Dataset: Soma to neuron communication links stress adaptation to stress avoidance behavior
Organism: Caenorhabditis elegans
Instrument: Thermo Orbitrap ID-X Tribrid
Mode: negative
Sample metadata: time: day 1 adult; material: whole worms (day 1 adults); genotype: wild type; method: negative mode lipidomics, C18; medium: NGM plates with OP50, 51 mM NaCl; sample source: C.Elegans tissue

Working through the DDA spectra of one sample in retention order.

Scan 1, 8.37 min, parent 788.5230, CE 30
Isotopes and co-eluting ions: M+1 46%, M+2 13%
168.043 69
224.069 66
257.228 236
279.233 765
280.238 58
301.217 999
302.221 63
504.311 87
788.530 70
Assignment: C45H75NO8P-; most likely C45H76NO8P as [M-H]-. No structure assigned.
Structure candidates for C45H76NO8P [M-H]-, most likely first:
- CCC=CCC=CCC=CCC=CCC=CCCCC(=O)OC(COC(=O)CCCCCCCC=CCC=CCCCCC)COP(=O)(O)OCCN(C)C (43%)
- CCC=CCC=CCC=CCC=CCC=CCCCC(=O)OCC(COP(=O)(O)OCCN(C)C)OC(=O)CCCCCCCC=CCC=CCCCCC (27%)
- other (30%)

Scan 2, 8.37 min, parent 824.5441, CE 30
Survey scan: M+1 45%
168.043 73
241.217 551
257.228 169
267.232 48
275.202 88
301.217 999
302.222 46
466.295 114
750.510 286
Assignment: Main product ions: 750.510 C42H73NO8P-, 466.295 C22H45NO7P-, 301.217 C20H29O2-, 275.202 C18H27O2-, 257.228 C19H29-, 241.217 C15H29O2-. Head-group and chain ions give phosphatidylcholine: PC 15:0_20:5, C43H76NO8P, [M+CH3COO]-.

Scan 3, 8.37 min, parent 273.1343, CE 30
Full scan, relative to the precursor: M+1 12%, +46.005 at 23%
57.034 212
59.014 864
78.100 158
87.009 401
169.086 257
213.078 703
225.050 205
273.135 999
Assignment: Composition C13H21O6-; not identified further.

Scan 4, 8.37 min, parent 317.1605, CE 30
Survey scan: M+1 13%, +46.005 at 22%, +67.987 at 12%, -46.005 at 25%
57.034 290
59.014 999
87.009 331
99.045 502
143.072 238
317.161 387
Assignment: Composition C15H25O7-; not identified further.

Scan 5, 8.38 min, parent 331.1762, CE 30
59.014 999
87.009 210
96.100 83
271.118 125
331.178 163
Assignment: Composition C16H27O7-; not identified further.

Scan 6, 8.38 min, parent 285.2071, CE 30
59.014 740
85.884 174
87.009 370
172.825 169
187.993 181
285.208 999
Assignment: Composition C16H29O4-; not identified further.

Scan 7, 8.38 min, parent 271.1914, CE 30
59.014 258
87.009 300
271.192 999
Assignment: Composition C15H27O4-; not identified further.

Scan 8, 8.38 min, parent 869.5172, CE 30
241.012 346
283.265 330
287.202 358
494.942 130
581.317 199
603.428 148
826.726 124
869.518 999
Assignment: Level 3: PI 18:0_19:5 | C46H79O13P | [M-H]-.

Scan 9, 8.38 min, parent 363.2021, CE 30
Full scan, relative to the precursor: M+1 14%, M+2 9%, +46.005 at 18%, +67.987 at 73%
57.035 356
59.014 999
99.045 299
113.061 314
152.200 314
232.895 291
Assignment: Composition C17H31O8-; not identified further.

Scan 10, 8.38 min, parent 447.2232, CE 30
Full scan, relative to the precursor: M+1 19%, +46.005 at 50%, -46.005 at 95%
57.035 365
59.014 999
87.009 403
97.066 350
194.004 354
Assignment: Composition C21H35O10-; not identified further. Likely class: Prenol lipids.

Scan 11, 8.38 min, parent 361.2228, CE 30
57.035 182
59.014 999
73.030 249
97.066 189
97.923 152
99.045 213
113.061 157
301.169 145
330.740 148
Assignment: Composition C18H33O7-; not identified further.

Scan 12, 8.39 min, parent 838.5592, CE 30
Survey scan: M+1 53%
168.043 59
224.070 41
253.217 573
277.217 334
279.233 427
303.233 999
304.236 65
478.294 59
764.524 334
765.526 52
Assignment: Assigned ions: 303.233 C20H31O2-, 279.233 C18H31O2-, 277.217 C18H29O2-, 253.217 C16H29O2-. [M+CH3COO]- of PC 36:5, C44H78NO8P (rule-based lipid annotation).
